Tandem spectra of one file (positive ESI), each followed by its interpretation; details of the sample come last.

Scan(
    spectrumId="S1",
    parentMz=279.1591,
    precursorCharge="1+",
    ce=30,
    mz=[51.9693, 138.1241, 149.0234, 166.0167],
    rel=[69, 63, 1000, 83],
    assignment=["", "", "C8H5O3+", ""]
)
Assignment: Composition C16H23O4+; not identified further. It comes off at 8.5 min.
Candidates for C16H22O4 [M+H]+, with the chance of each: Dibutyl phthalate, CCCCOC(=O)c1ccccc1C(=O)OCCCC 26% | Octyl hydrogen phthalate, CCCCCCCCOC(=O)c1ccccc1C(=O)O 6% | Diisobutyl phthalate, CC(C)COC(=O)c1ccccc1C(=O)OCC(C)C 5% | not listed 63%

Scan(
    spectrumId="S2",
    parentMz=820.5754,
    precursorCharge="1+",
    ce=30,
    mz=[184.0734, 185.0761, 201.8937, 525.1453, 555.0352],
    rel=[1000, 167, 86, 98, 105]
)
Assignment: Unassigned. It comes off at 8.5 min.

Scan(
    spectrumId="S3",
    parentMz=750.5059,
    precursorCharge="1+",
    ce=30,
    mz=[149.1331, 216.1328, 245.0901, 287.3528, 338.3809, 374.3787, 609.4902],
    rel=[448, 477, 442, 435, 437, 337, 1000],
    assignment=["C11H17+", "", "", "", "", "", ""]
)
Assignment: [M+H]+ of PE 37:6, C42H72NO8P (rule-based lipid annotation). It comes off at 8.5 min.

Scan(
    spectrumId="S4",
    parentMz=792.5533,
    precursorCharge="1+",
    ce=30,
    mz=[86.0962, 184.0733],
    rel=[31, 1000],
    assignment=["", "C5H15NO4P+"]
)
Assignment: Tentative composition C45H79NO8P+. It comes off at 8.5 min.

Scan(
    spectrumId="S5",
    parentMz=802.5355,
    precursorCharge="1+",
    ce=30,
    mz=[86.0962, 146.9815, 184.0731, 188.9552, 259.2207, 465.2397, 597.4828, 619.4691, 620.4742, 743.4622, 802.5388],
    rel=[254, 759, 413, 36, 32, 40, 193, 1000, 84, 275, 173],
    assignment=["C5H12N+", "C2H5NaO4P+", "", "", "", "C25H38O6P+", "", "", "", "C41H69NaO8P+", "C44H78NNaO8P+ precursor"]
)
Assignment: Likely formula C44H78NO8P ([M+Na]+, ion C44H78NNaO8P+). Likely class: Glycerophospholipids. It comes off at 8.5 min.

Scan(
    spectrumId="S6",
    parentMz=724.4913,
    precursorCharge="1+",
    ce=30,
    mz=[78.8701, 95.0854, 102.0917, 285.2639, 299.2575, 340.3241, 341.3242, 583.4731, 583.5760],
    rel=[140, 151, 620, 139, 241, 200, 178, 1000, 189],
    assignment=["", "C7H11+", "C5H12NO+", "", "C18H35O3+", "", "", "", ""]
)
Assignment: phosphatidylethanolamine; PE 35:5; C40H70NO8P; [M+H]+. It comes off at 8.5 min.

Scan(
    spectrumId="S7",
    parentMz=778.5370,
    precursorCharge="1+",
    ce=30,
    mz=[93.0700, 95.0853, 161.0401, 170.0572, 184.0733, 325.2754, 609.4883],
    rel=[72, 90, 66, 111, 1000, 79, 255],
    assignment=["C7H9+", "C7H11+", "", "C4H13NO4P+", "C5H15NO4P+", "", "C40H65O4+"]
)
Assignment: Level 3: PC 36:6 | C44H76NO8P | [M+H]+. Sum composition; the individual chains are not resolved. It comes off at 8.5 min.

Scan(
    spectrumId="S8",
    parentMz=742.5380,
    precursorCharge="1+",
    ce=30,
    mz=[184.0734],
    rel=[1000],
    assignment=["C5H15NO4P+"]
)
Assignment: Likely formula C41H76NO8P ([M+H]+, ion C41H77NO8P+). It comes off at 8.5 min.

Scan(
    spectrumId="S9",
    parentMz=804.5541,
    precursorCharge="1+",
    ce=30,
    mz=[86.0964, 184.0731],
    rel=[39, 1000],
    assignment=["", "C5H15NO4P+"]
)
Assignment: Level 3: PC 38:7 | C46H78NO8P | [M+H]+. It comes off at 8.5 min.

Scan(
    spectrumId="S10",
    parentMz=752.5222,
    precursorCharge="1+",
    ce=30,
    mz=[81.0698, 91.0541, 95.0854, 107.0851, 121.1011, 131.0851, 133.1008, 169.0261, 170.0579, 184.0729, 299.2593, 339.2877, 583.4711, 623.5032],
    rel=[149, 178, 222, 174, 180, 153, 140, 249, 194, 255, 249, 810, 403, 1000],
    assignment=["C6H9+", "C7H7+", "C7H11+", "C8H11+", "C9H13+", "C10H11+", "C10H13+", "C4H10O5P+", "C4H13NO4P+", "C5H15NO4P+", "C21H33N+•", "", "C38H63O4+", "C41H67O4+"]
)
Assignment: Composition C42H75NO8P+; not identified further. It comes off at 8.5 min.

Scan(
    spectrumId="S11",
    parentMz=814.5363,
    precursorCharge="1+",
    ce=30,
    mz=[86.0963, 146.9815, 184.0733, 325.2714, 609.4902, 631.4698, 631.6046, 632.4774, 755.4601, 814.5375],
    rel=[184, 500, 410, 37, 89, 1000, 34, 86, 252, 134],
    assignment=["C5H12N+", "C2H5NaO4P+", "", "", "", "", "", "", "C42H69NaO8P+", "C45H78NNaO8P+ precursor"]
)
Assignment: Likely formula C45H78NO8P ([M+Na]+, ion C45H78NNaO8P+). Likely class: Glycerophospholipids. It comes off at 8.5 min.

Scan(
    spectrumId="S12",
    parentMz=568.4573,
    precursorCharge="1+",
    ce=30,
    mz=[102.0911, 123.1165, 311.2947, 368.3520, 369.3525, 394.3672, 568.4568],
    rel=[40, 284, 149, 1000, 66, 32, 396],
    assignment=["C5H12NO+", "C9H15+", "C20H39O2+", "C23H46NO2+", "", "", "C33H62NO6+ precursor"]
)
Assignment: Tentative composition C33H62NO6+. It comes off at 8.5 min.

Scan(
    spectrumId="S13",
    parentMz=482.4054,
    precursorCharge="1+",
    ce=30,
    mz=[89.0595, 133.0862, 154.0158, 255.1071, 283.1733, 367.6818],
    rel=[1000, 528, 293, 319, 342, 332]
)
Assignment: Likely formula C25H52O7 ([M+NH4]+, ion C25H56NO7+). It comes off at 8.5 min.
Candidates for C25H52O7 [M+NH4]+, with the chance of each: CCCCCCCCCCCCCOCCOCCOCCOCCOCCOCCO 30% | CCCCCCCCCCCC(C)OCCOCCOCCOCCOCCOCCO (in silico) 4% | CC(C)CCCCCCCCCCOCCOCCOCCOCCOCCOCCO 3% | not listed 63%

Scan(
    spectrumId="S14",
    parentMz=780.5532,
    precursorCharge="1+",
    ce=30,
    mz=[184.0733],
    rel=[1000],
    assignment=["C5H15NO4P+"]
)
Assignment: Likely formula C44H78NO8P ([M+H]+, ion C44H79NO8P+). Likely class: Glycerophospholipids. It comes off at 8.6 min.

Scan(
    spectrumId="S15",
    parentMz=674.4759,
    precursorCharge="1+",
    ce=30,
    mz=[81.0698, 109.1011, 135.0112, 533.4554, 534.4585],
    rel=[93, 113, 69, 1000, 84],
    assignment=["C6H9+", "C8H13+", "", "C34H61O4+", ""]
)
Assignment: PE 31:2, C36H68NO8P, [M+H]+; phosphatidylethanolamine by its class-specific fragments. It comes off at 8.6 min.

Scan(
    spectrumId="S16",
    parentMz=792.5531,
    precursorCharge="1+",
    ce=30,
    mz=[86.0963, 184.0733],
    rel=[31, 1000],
    assignment=["", "C5H15NO4P+"]
)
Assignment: Tentative composition C45H79NO8P+. It comes off at 8.6 min.

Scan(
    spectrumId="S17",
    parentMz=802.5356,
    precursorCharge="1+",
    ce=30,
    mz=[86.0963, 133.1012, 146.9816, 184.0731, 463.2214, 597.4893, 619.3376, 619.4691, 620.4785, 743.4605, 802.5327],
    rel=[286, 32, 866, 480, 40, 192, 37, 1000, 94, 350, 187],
    assignment=["C5H12N+", "", "C2H5NaO4P+", "", "C23H37NaO6P+", "C42H63NO+•", "", "", "", "C41H69NaO8P+", "C44H78NNaO8P+ precursor"]
)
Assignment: Likely formula C44H78NO8P ([M+Na]+, ion C44H78NNaO8P+). It comes off at 8.6 min.

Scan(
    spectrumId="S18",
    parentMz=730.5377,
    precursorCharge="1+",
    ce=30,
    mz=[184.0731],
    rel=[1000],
    assignment=["C5H15NO4P+"]
)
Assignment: Composition C40H77NO8P+; not identified further. It comes off at 8.6 min.

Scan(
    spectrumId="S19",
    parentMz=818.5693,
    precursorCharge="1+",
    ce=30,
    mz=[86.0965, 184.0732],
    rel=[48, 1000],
    assignment=["C5H12N+", "C5H15NO4P+"]
)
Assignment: Composition C47H81NO8P+; not identified further. Likely class: Glycerophospholipids. It comes off at 8.6 min.

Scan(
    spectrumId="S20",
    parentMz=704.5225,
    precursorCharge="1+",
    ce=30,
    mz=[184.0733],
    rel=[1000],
    assignment=["C5H15NO4P+"]
)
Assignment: PC 30:1, C38H74NO8P, [M+H]+; phosphatidylcholine by its class-specific fragments. It comes off at 8.6 min.

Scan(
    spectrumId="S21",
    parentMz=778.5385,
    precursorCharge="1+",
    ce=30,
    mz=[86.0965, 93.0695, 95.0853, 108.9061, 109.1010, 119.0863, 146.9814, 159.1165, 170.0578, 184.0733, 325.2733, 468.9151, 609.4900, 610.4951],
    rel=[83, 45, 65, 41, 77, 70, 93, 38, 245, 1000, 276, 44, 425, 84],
    assignment=["C5H12N+", "C7H9+", "C7H11+", "", "C8H13+", "C9H11+", "", "", "C4H13NO4P+", "C5H15NO4P+", "C20H37O3+", "", "C43H63NO+•", ""]
)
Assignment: Tentative composition C44H77NO8P+. It comes off at 8.6 min.

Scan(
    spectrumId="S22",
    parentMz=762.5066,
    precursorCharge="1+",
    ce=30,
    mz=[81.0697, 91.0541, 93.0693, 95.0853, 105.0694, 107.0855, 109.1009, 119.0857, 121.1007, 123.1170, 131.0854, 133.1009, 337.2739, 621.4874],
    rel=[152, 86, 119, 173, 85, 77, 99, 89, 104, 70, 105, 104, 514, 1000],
    assignment=["C6H9+", "C7H7+", "C7H9+", "C7H11+", "C8H9+", "C8H11+", "C8H13+", "C9H11+", "C9H13+", "C9H15+", "C10H11+", "C10H13+", "C21H37O3+", "C41H65O4+"]
)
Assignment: Fragments are those of a phosphatidylethanolamine. Mass fits PE 38:7, C43H72NO8P, as [M+H]+. Sum composition; the individual chains are not resolved. It comes off at 8.6 min.

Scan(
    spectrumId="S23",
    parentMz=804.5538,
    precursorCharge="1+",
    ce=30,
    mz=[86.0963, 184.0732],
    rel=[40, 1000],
    assignment=["C5H12N+", "C5H15NO4P+"]
)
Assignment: [M+H]+ of PC 38:7, C46H78NO8P. It comes off at 8.6 min.

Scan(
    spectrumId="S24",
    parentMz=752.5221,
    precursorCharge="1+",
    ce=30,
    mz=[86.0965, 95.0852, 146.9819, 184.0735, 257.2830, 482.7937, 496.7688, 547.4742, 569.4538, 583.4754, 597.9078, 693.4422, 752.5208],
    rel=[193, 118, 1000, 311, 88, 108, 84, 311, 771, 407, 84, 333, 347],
    assignment=["C5H12N+", "C7H11+", "C2H5NaO4P+", "", "C17H37O+", "", "", "C38H61NO+•", "", "", "", "", "C40H76NNaO8P+ precursor"]
)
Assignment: Likely formula C40H76NO8P ([M+Na]+, ion C40H76NNaO8P+). It comes off at 8.6 min.

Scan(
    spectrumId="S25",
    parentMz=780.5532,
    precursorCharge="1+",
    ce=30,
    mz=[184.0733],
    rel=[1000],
    assignment=["C5H15NO4P+"]
)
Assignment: Likely formula C44H78NO8P ([M+H]+, ion C44H79NO8P+). It comes off at 8.7 min.

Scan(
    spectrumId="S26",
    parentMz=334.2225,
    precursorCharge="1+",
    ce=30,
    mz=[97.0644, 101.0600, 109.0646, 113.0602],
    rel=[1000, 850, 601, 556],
    assignment=["C6H9O+", "C5H9O2+", "C7H9O+", "C6H9O2+"]
)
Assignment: Composition C16H32NO6+; not identified further. It comes off at 8.7 min.

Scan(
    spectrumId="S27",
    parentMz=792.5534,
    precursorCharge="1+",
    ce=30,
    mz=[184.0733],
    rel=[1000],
    assignment=["C5H15NO4P+"]
)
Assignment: Tentative composition C45H79NO8P+. It comes off at 8.7 min.

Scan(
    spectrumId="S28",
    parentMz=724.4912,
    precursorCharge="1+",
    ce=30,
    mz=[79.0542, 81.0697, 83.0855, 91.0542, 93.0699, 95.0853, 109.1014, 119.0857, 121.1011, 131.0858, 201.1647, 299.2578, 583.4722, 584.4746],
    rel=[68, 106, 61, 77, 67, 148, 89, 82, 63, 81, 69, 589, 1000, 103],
    assignment=["C6H7+", "C6H9+", "C6H11+", "C7H7+", "C7H9+", "C7H11+", "C8H13+", "C9H11+", "C9H13+", "C10H11+", "", "C18H35O3+", "C38H63O4+", ""]
)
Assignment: [M+H]+ of PE 35:5, C40H70NO8P (rule-based lipid annotation). It comes off at 8.7 min.

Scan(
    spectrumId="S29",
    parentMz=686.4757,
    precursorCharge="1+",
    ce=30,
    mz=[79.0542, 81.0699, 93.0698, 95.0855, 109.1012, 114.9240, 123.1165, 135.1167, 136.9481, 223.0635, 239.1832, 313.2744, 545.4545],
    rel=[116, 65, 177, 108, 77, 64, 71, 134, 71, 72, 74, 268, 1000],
    assignment=["C6H7+", "C6H9+", "C7H9+", "C7H11+", "C8H13+", "", "C9H15+", "C10H15+", "", "", "", "", "C35H61O4+"]
)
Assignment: [M+H]+ of PE 32:3, C37H68NO8P (rule-based lipid annotation). It comes off at 8.7 min.

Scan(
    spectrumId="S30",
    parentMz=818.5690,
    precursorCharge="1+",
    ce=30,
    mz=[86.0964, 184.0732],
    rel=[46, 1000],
    assignment=["C5H12N+", "C5H15NO4P+"]
)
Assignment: Composition C47H81NO8P+; not identified further. It comes off at 8.7 min.

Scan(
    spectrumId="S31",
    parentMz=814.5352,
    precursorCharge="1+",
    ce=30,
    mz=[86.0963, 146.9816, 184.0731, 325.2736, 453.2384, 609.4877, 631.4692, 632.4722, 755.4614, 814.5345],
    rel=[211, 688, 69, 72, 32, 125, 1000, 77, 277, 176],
    assignment=["C5H12N+", "C2H5NaO4P+", "", "C20H37O3+", "", "C40H65O4+", "", "", "C42H69NaO8P+", "C45H78NNaO8P+ precursor"]
)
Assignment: Likely formula C45H78NO8P ([M+Na]+, ion C45H78NNaO8P+). It comes off at 8.7 min.

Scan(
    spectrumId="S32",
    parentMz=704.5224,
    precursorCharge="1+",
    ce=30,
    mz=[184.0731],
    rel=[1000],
    assignment=["C5H15NO4P+"]
)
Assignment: [M+H]+ of PC 30:1, C38H74NO8P. It comes off at 8.7 min.

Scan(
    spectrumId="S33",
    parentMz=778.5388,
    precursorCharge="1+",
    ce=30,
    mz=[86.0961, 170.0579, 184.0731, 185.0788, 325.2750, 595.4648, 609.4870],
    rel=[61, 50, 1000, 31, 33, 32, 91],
    assignment=["C5H12N+", "C4H13NO4P+", "C5H15NO4P+", "", "", "", "C40H65O4+"]
)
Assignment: [M+H]+ of PC 36:6, C44H76NO8P (rule-based lipid annotation). It comes off at 8.7 min.

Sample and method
Source: Caenorhabditis elegans
Instrument: Thermo Orbitrap ID-X Tribrid
Sample: genotype: wild type; medium: NGM plates with OP50, 51 mM NaCl; material: whole worms (day 1 adults); time: day 1 adult; method: positive mode lipidomics, C18; sample source: C.Elegans tissue
Data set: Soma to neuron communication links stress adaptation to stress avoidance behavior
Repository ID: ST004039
